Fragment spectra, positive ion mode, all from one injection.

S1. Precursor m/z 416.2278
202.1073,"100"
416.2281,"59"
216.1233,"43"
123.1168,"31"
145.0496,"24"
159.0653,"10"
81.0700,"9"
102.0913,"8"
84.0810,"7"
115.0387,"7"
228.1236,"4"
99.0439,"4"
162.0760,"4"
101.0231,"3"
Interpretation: Ion C20H34NO8+, likely [M+H]+ of C20H33NO8; structure open. Estimated probability 0.94. Observed at 2.2 min.
Peaks:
- m/z 416.2281 C20H34NO8+ (precursor)
- m/z 228.1236 C11H18NO4+
- m/z 216.1233 C10H18NO4+
- m/z 202.1073 C9H16NO4+
- m/z 162.0760 C6H12NO4+
- m/z 159.0653 C7H11O4+
- m/z 145.0496 C6H9O4+
- m/z 123.1168 C9H15+
- m/z 115.0387 C5H7O3+
- m/z 102.0913 C5H12NO+
- m/z 99.0439 C5H7O2+
- m/z 84.0810 C5H10N+
- m/z 81.0700 C6H9+

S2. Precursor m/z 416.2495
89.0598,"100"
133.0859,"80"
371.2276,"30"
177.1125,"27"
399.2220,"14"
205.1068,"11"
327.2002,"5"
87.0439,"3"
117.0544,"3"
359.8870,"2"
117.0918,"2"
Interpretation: Ion C17H38NO10+, likely [M+NH4]+ of C17H34O10; structure open. Estimated probability 0.93. Observed at 2.3 min.
Possible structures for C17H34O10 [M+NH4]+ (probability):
- O=COCCOCCOCCOCCOCCOCCOCCOCCO (in silico), p=0.20
- something else, p=0.80
Peaks:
- m/z 399.2220 C17H35O10+ (NH3 lost)
- m/z 371.2276 C16H35O9+ (CH3NO lost)
- m/z 327.2002 C14H31O8+ (C3H7NO2 lost)
- m/z 205.1068 C9H17O5+
- m/z 177.1125 C8H17O4+
- m/z 133.0859 C6H13O3+
- m/z 89.0598 C4H9O2+

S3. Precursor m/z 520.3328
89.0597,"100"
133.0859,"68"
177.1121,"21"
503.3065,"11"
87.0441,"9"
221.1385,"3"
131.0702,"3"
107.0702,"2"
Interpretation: Neutral formula C22H46O12 ([M+NH4]+); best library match undecaethylene glycol, SMILES OCCOCCOCCOCCOCCOCCOCCOCCOCCOCCOCCO. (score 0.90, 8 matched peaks). Observed at 2.3 min.
Peaks:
- m/z 503.3065 C22H47O12+ (NH3 lost)
- m/z 221.1385 C10H21O5+ (*CCOCCOCCOCCOCCO)
- m/z 177.1121 C8H17O4+ (*CCOCCOCCOCCO)
- m/z 133.0859 C6H13O3+ (*CCOCCOCCO)
- m/z 131.0702 C6H11O3+
- m/z 89.0597 C4H9O2+ (*CCOCCO)
- m/z 87.0441 C4H7O2+

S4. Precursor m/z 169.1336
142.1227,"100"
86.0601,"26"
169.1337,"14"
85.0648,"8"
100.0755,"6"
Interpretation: Ion C9H17N2O+, likely [M+H]+ of C9H16N2O; structure open. Estimated probability 0.94. Observed at 2.3 min.
Possible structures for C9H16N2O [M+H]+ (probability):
- 4-butylmorpholine-3-carbonitrile, CCCCN1CCOCC1C#N, p=0.30
- something else, p=0.70
Peaks:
- m/z 169.1337 C9H17N2O+ (precursor)
- m/z 142.1227 C8H16NO+ (HCN lost)
- m/z 100.0755 C5H10NO+ (C4H7N lost)
- m/z 86.0601 C4H8NO+ (C5H9N lost)
- m/z 85.0648 C5H9O+ (C4H8N2 lost)

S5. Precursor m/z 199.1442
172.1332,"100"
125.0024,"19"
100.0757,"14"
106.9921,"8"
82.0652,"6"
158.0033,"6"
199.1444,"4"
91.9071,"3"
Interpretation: Composition C10H19N2O2+; not identified further. Estimated probability 0.96. Observed at 2.4 min.
Peaks:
- m/z 199.1444 C10H19N2O2+ (precursor)
- m/z 172.1332 C9H18NO2+ (HCN lost)
- m/z 100.0757 C5H10NO+ (C5H9NO lost)
- m/z 82.0652 C5H8N+

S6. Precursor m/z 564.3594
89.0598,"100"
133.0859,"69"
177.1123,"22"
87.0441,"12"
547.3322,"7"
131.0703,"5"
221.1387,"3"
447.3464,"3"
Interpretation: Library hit: dodecaethylene glycol; C24H50O13; [M+NH4]+; OCCOCCOCCOCCOCCOCCOCCOCCOCCOCCOCCOCCO. Observed at 2.4 min.
Peaks:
- m/z 547.3322 C24H51O13+ (NH3 lost)
- m/z 221.1387 C10H21O5+ (*CCOCCOCCOCCOCCO)
- m/z 177.1123 C8H17O4+ (*CCOCCOCCOCCO)
- m/z 133.0859 C6H13O3+ (*CCOCCOCCO)
- m/z 131.0703 C6H11O3+
- m/z 89.0598 C4H9O2+ (*CCOCCO)
- m/z 87.0441 C4H7O2+

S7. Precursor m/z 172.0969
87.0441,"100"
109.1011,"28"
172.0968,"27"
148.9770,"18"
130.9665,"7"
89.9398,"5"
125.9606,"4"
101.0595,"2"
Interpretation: Composition C8H14NO3+; not identified further. Possibly formed in the source. Estimated probability 0.96. Observed at 2.5 min.
Peaks:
- m/z 172.0968 C8H14NO3+ (precursor)
- m/z 87.0441 C4H7O2+ (C4H7NO lost)

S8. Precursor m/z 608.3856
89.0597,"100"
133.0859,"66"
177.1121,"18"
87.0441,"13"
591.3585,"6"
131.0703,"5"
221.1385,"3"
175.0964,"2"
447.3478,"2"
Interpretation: C26H54O14, [M+NH4]+: HO-PEG13-OH or an isomer (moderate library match). OCCOCCOCCOCCOCCOCCOCCOCCOCCOCCOCCOCCOCCO. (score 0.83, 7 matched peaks). Observed at 2.5 min.
Peaks:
- m/z 221.1385 C10H21O5+
- m/z 177.1121 C8H17O4+
- m/z 133.0859 C6H13O3+
- m/z 89.0597 C4H9O2+
- m/z 87.0441 C4H7O2+

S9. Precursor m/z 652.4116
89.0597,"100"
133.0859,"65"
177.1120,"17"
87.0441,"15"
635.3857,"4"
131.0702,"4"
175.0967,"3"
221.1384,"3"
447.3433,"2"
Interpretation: Formula C28H58O15, ion [M+NH4]+. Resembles HO-PEG14-OH (C(O)COCCOCCOCCOCCOCCOCCOCCOCCOCCOCCOCCOCCOCCO) but not peak for peak; possibly an isomer. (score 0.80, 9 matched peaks). Observed at 2.5 min.
Peaks:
- m/z 635.3857 C28H59O15+ (NH3 lost)
- m/z 221.1384 C10H21O5+
- m/z 177.1120 C8H17O4+
- m/z 175.0967 C8H15O4+
- m/z 133.0859 C6H13O3+
- m/z 131.0702 C6H11O3+
- m/z 89.0597 C4H9O2+
- m/z 87.0441 C4H7O2+

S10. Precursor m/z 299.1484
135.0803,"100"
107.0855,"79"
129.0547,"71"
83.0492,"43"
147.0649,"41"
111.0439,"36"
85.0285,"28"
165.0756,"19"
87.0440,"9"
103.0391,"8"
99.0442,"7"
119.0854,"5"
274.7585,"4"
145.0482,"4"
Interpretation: Ion C15H23O6+, likely [M+H]+ of C15H22O6; structure open. Estimated probability 0.98. Observed at 2.6 min.
Possible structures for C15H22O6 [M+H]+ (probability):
- Cc1ccc(C2OCC(O)C(C(O)C(O)CO)O2)cc1C, p=0.17
- Cc1ccc(C2OC(CO)C(O)C(C(O)CO)O2)cc1C, p=0.08
- Cc1ccc(C2OCC(O)C(C(O)C(O)CO)O2)c(C)c1, p=0.06
- something else, p=0.69
Peaks:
- m/z 165.0756 C6H13O5+
- m/z 147.0649 C6H11O4+
- m/z 135.0803 C9H11O+
- m/z 129.0547 C6H9O3+
- m/z 119.0854 C9H11+
- m/z 111.0439 C6H7O2+
- m/z 107.0855 C8H11+
- m/z 103.0391 C4H7O3+
- m/z 99.0442 C5H7O2+
- m/z 87.0440 C4H7O2+
- m/z 85.0285 C4H5O2+
- m/z 83.0492 C5H7O+

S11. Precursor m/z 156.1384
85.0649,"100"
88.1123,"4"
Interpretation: Composition C9H18NO+; not identified further. Estimated probability 0.99. Observed at 2.9 min.
Peaks:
- m/z 85.0649 C5H9O+ (C4H9N lost)

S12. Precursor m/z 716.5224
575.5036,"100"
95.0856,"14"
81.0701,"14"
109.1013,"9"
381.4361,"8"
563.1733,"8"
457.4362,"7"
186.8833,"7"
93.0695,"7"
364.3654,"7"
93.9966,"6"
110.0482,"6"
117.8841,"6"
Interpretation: Fragments are those of a phosphatidylethanolamine. Mass fits PE 34:2, C39H74NO8P, as [M+H]+. Observed at 3.7 min.
Peaks:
- m/z 575.5036 C37H67O4+
- m/z 109.1013 C8H13+
- m/z 95.0856 C7H11+
- m/z 93.0695 C7H9+
- m/z 81.0701 C6H9+

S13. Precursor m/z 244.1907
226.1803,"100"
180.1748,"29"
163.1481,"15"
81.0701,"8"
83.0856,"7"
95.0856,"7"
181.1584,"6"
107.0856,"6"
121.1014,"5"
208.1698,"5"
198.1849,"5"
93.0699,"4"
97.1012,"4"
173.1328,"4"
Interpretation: Ion C13H26NO3+, likely [M+H]+ of C13H25NO3; structure open. Class: Fatty Acyls. Estimated probability 0.99. Observed at 3.7 min.
Possible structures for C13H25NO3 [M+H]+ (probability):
- 13-amino-13-oxotridecanoic acid, NC(=O)CCCCCCCCCCCC(=O)O (in silico), p=0.21
- something else, p=0.79
Peaks:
- m/z 226.1803 C13H24NO2+ (H2O lost)
- m/z 208.1698 C13H22NO+ (2 H2O lost)
- m/z 198.1849 C12H24NO+ (CH2O2 lost)
- m/z 181.1584 C12H21O+ (CH5NO2 lost)
- m/z 180.1748 C12H22N+ (CH2O2 + H2O lost)
- m/z 163.1481 C12H19+ (CH7NO3 lost)
- m/z 121.1014 C9H13+
- m/z 107.0856 C8H11+
- m/z 97.1012 C7H13+
- m/z 95.0856 C7H11+
- m/z 93.0699 C7H9+
- m/z 83.0856 C6H11+
- m/z 81.0701 C6H9+

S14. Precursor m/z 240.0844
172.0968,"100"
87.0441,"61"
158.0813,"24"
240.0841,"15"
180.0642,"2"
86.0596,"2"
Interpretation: Ion C9H15NNaO5+, likely [M+Na]+ of C9H15NO5; structure open. Another ion of the same compound would help confirm this. Estimated probability 0.92. Observed at 3.8 min.
Peaks:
- m/z 240.0841 C9H15NNaO5+ (precursor)
- m/z 172.0968 C8H14NO3+ (CHNaO2 lost)
- m/z 158.0813 C7H12NO3+ (C2H3NaO2 lost)
- m/z 87.0441 C4H7O2+

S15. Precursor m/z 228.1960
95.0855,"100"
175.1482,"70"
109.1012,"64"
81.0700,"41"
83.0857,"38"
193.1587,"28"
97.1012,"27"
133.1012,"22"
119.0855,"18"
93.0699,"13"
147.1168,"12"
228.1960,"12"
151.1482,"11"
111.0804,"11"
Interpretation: Composition C13H26NO2+; not identified further. Estimated probability 1.00. Observed at 4.0 min.
Peaks:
- m/z 228.1960 C13H26NO2+ (precursor)
- m/z 193.1587 C13H21O+ (H2O + NH3 lost)
- m/z 175.1482 C13H19+ (2 H2O + NH3 lost)
- m/z 151.1482 C11H19+ (C2H7NO2 lost)
- m/z 147.1168 C11H15+ (C2H11NO2 lost)
- m/z 133.1012 C10H13+ (C3H13NO2 lost)
- m/z 119.0855 C9H11+
- m/z 111.0804 C7H11O+
- m/z 109.1012 C8H13+
- m/z 97.1012 C7H13+
- m/z 95.0855 C7H11+
- m/z 93.0699 C7H9+
- m/z 83.0857 C6H11+
- m/z 81.0700 C6H9+

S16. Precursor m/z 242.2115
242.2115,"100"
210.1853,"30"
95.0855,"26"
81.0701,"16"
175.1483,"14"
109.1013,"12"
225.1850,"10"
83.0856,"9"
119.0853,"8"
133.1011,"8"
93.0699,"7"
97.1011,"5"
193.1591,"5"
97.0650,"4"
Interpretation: Composition C14H28NO2+; not identified further. Estimated probability 1.00. Observed at 4.0 min.
Peaks:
- m/z 242.2115 C14H28NO2+ (precursor)
- m/z 225.1850 C14H25O2+ (NH3 lost)
- m/z 210.1853 C13H24NO+ (CH4O lost)
- m/z 193.1591 C13H21O+ (CH7NO lost)
- m/z 175.1483 C13H19+ (CH9NO2 lost)
- m/z 133.1011 C10H13+
- m/z 119.0853 C9H11+
- m/z 109.1013 C8H13+
- m/z 97.1011 C7H13+
- m/z 97.0650 C6H9O+
- m/z 95.0855 C7H11+
- m/z 93.0699 C7H9+
- m/z 83.0856 C6H11+
- m/z 81.0701 C6H9+

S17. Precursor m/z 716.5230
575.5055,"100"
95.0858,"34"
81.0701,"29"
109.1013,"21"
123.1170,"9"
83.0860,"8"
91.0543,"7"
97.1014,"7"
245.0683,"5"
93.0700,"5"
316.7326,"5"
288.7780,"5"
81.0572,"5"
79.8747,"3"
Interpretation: PE 34:2, C39H74NO8P, [M+H]+; phosphatidylethanolamine by its class-specific fragments. Observed at 4.1 min.
Peaks:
- m/z 575.5055 C37H67O4+
- m/z 123.1170 C9H15+
- m/z 109.1013 C8H13+
- m/z 97.1014 C7H13+
- m/z 95.0858 C7H11+
- m/z 93.0700 C7H9+
- m/z 91.0543 C7H7+
- m/z 83.0860 C6H11+
- m/z 81.0701 C6H9+

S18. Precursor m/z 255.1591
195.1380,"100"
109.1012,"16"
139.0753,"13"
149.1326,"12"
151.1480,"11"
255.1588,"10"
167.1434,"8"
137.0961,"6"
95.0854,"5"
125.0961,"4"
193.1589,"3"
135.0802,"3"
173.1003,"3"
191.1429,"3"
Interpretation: Ion C14H23O4+, likely [M+H]+ of C14H22O4; structure open. Estimated probability 0.91. Observed at 4.2 min.
Peaks:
- m/z 255.1588 C14H23O4+ (precursor)
- m/z 195.1380 C12H19O2+ (C2H4O2 lost)
- m/z 167.1434 C11H19O+ (C3H4O3 lost)
- m/z 151.1480 C11H19+
- m/z 149.1326 C11H17+
- m/z 139.0753 C8H11O2+
- m/z 137.0961 C9H13O+
- m/z 125.0961 C8H13O+
- m/z 109.1012 C8H13+
- m/z 95.0854 C7H11+

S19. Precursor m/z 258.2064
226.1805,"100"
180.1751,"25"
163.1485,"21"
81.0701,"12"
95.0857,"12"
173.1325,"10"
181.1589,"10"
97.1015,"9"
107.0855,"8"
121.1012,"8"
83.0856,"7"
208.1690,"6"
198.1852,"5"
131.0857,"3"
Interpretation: Composition C14H28NO3+; not identified further. Class: Fatty Acyls. Estimated probability 1.00. Observed at 4.5 min.
Peaks:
- m/z 226.1805 C13H24NO2+ (CH4O lost)
- m/z 208.1690 C13H22NO+ (CH6O2 lost)
- m/z 198.1852 C12H24NO+ (C2H4O2 lost)
- m/z 181.1589 C12H21O+ (C2H7NO2 lost)
- m/z 180.1751 C12H22N+ (C2H6O3 lost)
- m/z 173.1325 C13H17+ (CH11NO3 lost)
- m/z 163.1485 C12H19+ (C2H9NO3 lost)
- m/z 121.1012 C9H13+
- m/z 107.0855 C8H11+
- m/z 97.1015 C7H13+
- m/z 95.0857 C7H11+
- m/z 83.0856 C6H11+
- m/z 81.0701 C6H9+

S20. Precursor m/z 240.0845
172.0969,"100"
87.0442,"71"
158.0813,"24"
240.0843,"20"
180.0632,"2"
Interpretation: Ion C9H15NNaO5+, likely [M+Na]+ of C9H15NO5; structure open. Another ion of the same compound would help confirm this. Estimated probability 0.92. Observed at 4.6 min.
Peaks:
- m/z 240.0843 C9H15NNaO5+ (precursor)
- m/z 172.0969 C8H14NO3+ (CHNaO2 lost)
- m/z 158.0813 C7H12NO3+ (C2H3NaO2 lost)
- m/z 87.0442 C4H7O2+

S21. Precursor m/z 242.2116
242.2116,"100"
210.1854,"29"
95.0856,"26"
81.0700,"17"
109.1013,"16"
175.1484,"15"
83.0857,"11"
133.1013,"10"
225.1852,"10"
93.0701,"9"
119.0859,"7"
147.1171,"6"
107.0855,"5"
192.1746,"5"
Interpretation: Composition C14H28NO2+; not identified further. Estimated probability 1.00. Observed at 4.6 min.
Peaks:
- m/z 242.2116 C14H28NO2+ (precursor)
- m/z 225.1852 C14H25O2+ (NH3 lost)
- m/z 210.1854 C13H24NO+ (CH4O lost)
- m/z 192.1746 C13H22N+ (CH6O2 lost)
- m/z 175.1484 C13H19+ (CH9NO2 lost)
- m/z 147.1171 C11H15+ (C3H13NO2 lost)
- m/z 133.1013 C10H13+
- m/z 119.0859 C9H11+
- m/z 109.1013 C8H13+
- m/z 107.0855 C8H11+
- m/z 95.0856 C7H11+
- m/z 93.0701 C7H9+
- m/z 83.0857 C6H11+
- m/z 81.0700 C6H9+

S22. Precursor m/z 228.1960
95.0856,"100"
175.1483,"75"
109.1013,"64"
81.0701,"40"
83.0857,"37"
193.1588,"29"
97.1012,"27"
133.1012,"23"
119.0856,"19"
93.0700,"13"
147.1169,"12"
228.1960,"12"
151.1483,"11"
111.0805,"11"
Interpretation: Composition C13H26NO2+; not identified further. Class: Fatty Acyls. Estimated probability 1.00. Observed at 4.6 min.
Peaks:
- m/z 228.1960 C13H26NO2+ (precursor)
- m/z 193.1588 C13H21O+ (H2O + NH3 lost)
- m/z 175.1483 C13H19+ (2 H2O + NH3 lost)
- m/z 151.1483 C11H19+ (C2H7NO2 lost)
- m/z 147.1169 C11H15+ (C2H11NO2 lost)
- m/z 133.1012 C10H13+ (C3H13NO2 lost)
- m/z 119.0856 C9H11+
- m/z 111.0805 C7H11O+
- m/z 109.1013 C8H13+
- m/z 97.1012 C7H13+
- m/z 95.0856 C7H11+
- m/z 93.0700 C7H9+
- m/z 83.0857 C6H11+
- m/z 81.0701 C6H9+

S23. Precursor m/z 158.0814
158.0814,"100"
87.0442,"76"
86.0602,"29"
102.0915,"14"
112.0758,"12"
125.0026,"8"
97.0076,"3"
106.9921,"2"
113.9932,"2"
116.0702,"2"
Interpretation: Composition C7H12NO3+; not identified further. Estimated probability 0.98. Observed at 4.7 min.
Peaks:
- m/z 158.0814 C7H12NO3+ (precursor)
- m/z 112.0758 C6H10NO+ (CH2O2 lost)
- m/z 102.0915 C5H12NO+ (C2O2 lost)
- m/z 87.0442 C4H7O2+ (C3H5NO lost)
- m/z 86.0602 C4H8NO+ (C3H4O2 lost)

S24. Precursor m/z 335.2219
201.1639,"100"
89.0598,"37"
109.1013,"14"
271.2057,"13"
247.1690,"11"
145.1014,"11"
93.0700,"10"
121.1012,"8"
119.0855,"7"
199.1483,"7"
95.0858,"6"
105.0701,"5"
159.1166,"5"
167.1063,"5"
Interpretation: Ion C20H31O4+, likely [M+H]+ of C20H30O4; structure open. Estimated probability 0.96. Observed at 4.7 min.
Possible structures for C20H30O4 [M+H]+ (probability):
- CC(C)C1(O)C=C2C(=O)CC3C(C)(C(=O)O)CCCC3(C)C2CC1, p=0.08
- CC1(C(=O)O)CCCC2(C)C3CC4OC(C)(C)C4(O)C=C3CCC12, p=0.04
- something else, p=0.88
Peaks:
- m/z 271.2057 C19H27O+ (CH2O2 + H2O lost)
- m/z 247.1690 C16H23O2+ (C4H8O2 lost)
- m/z 201.1639 C15H21+
- m/z 199.1483 C15H19+
- m/z 167.1063 C10H15O2+
- m/z 159.1166 C12H15+
- m/z 145.1014 C11H13+
- m/z 121.1012 C9H13+
- m/z 119.0855 C9H11+
- m/z 109.1013 C8H13+
- m/z 105.0701 C8H9+
- m/z 95.0858 C7H11+
- m/z 93.0700 C7H9+

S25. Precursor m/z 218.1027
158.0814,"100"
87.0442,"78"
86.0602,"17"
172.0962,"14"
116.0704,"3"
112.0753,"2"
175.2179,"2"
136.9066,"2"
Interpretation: Ion C9H16NO5+, likely [M+H]+ of C9H15NO5; structure open. Class: Carboxylic acids and derivatives. Estimated probability 0.96. Observed at 4.8 min.
Peaks:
- m/z 172.0962 C8H14NO3+ (CH2O2 lost)
- m/z 158.0814 C7H12NO3+ (C2H4O2 lost)
- m/z 87.0442 C4H7O2+
- m/z 86.0602 C4H8NO+

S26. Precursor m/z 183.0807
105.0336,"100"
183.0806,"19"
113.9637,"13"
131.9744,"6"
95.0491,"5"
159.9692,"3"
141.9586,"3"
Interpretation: C13H10O, seen as [M+H]+; assigned to Benzophenone, O=C(c1ccccc1)c1ccccc1. Estimated probability 0.94. Observed at 4.8 min.
Possible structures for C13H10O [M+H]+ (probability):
- Benzophenone, O=C(c1ccccc1)c1ccccc1, p=0.94
- something else, p=0.06
Peaks:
- m/z 183.0806 C13H11O+ (precursor)
- m/z 105.0336 C7H5O+ benzoyl
- m/z 95.0491 C6H7O+ (C7H4 lost)

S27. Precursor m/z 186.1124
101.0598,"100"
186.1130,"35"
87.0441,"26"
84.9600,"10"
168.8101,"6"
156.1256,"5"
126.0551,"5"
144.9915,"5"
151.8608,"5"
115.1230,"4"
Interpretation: Composition C9H16NO3+; not identified further. Estimated probability 0.99. Observed at 4.8 min.
Peaks:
- m/z 186.1130 C9H16NO3+ (precursor)
- m/z 126.0551 C6H8NO2+ (C3H8O lost)
- m/z 101.0598 C5H9O2+ (C4H7NO lost)
- m/z 87.0441 C4H7O2+ (C5H9NO lost)

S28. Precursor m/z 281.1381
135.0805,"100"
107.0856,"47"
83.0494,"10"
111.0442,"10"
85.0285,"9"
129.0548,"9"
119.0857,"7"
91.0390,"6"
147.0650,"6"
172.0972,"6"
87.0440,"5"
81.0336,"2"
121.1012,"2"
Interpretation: Composition C15H21O5+; not identified further. Estimated probability 0.99. Observed at 4.9 min.
Possible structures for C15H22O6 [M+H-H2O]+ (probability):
- Cc1ccc(C2OC(CO)C(O)C(C(O)CO)O2)cc1C, p=0.09
- Cc1ccc(C2OCC(O)C(C(O)C(O)CO)O2)c(C)c1, p=0.05
- something else, p=0.86
Peaks:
- m/z 147.0650 C6H11O4+
- m/z 135.0805 C9H11O+
- m/z 129.0548 C6H9O3+
- m/z 119.0857 C9H11+
- m/z 111.0442 C6H7O2+
- m/z 107.0856 C8H11+
- m/z 91.0390 C3H7O3+
- m/z 87.0440 C4H7O2+
- m/z 85.0285 C4H5O2+
- m/z 83.0494 C5H7O+

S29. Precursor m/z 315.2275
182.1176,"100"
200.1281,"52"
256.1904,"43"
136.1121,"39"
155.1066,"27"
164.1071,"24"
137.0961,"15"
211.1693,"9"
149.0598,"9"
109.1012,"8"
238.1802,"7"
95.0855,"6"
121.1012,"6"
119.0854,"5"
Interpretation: Composition C16H31N2O4+; not identified further. Estimated probability 1.00. Observed at 5.0 min.
Peaks:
- m/z 256.1904 C14H26NO3+ (C2H5NO lost)
- m/z 238.1802 C14H24NO2+ (C2H7NO2 lost)
- m/z 211.1693 C13H23O2+
- m/z 200.1281 C10H18NO3+
- m/z 182.1176 C10H16NO2+
- m/z 164.1071 C10H14NO+
- m/z 155.1066 C9H15O2+
- m/z 149.0598 C9H9O2+
- m/z 137.0961 C9H13O+
- m/z 136.1121 C9H14N+
- m/z 121.1012 C9H13+
- m/z 119.0854 C9H11+
- m/z 109.1012 C8H13+
- m/z 95.0855 C7H11+

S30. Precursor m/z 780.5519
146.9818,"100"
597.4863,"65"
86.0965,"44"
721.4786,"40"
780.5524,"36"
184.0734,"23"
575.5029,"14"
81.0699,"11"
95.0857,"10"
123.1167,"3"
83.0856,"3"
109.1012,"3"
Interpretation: Ion C42H80NNaO8P+, likely [M+Na]+ of C42H80NO8P; structure open. Estimated probability 0.99. Observed at 5.0 min.
Peaks:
- m/z 780.5524 C42H80NNaO8P+ (precursor)
- m/z 721.4786 C39H71NaO8P+ (C3H9N lost)
- m/z 146.9818 C2H5NaO4P+
- m/z 95.0857 C7H11+
- m/z 86.0965 C5H12N+
- m/z 81.0699 C6H9+

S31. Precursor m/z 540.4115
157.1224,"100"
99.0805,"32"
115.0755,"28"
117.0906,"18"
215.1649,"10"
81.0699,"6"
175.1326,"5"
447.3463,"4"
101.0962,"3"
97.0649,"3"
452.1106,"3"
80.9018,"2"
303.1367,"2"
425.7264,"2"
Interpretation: Ion C27H58NO9+, likely [M+NH4]+ of C27H54O9; structure open. Estimated probability 0.97. Observed at 5.0 min.
Possible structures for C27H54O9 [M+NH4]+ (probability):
- C=CCOCC(C)OCC(C)OCC(C)OCC(C)OCC(C)OCC(C)OCC(C)OCC(C)O (in silico), p=0.20
- something else, p=0.80
Peaks:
- m/z 215.1649 C12H23O3+
- m/z 175.1326 C9H19O3+
- m/z 157.1224 C9H17O2+
- m/z 117.0906 C6H13O2+
- m/z 115.0755 C6H11O2+
- m/z 99.0805 C6H11O+
- m/z 81.0699 C6H9+

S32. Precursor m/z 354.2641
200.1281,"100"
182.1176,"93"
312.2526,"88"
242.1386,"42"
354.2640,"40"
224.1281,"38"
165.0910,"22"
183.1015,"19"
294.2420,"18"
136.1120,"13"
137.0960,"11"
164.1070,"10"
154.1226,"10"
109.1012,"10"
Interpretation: Composition C20H36NO4+; not identified further. Estimated probability 1.00. Observed at 5.2 min.
Peaks:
- m/z 354.2640 C20H36NO4+ (precursor)
- m/z 312.2526 C18H34NO3+ (C2H2O lost)
- m/z 294.2420 C18H32NO2+ (C2H4O2 lost)
- m/z 242.1386 C12H20NO4+
- m/z 224.1281 C12H18NO3+
- m/z 200.1281 C10H18NO3+
- m/z 183.1015 C10H15O3+
- m/z 182.1176 C10H16NO2+
- m/z 165.0910 C10H13O2+
- m/z 164.1070 C10H14NO+
- m/z 154.1226 C9H16NO+
- m/z 137.0960 C9H13O+
- m/z 136.1120 C9H14N+
- m/z 109.1012 C8H13+

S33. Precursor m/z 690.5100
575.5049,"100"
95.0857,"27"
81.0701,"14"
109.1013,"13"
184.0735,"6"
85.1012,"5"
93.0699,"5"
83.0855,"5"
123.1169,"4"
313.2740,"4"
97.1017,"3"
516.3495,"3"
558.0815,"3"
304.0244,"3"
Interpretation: Composition C37H73NO8P+; not identified further. Class: Glycerophospholipids. Estimated probability 1.00. Observed at 5.2 min.
Peaks:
- m/z 184.0735 C5H15NO4P+
- m/z 123.1169 C9H15+
- m/z 109.1013 C8H13+
- m/z 95.0857 C7H11+
- m/z 93.0699 C7H9+
- m/z 85.1012 C6H13+
- m/z 83.0855 C6H11+
- m/z 81.0701 C6H9+

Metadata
Species: Zea mays, Bacillus subtilis
Instrument: Q-Exactive
Preparation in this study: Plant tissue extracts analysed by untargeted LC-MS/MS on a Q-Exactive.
This injection: time: time point T4; material: root
Title: Corn Time Laps II
Keywords: plant microbe interaction, non-targted metabolomics
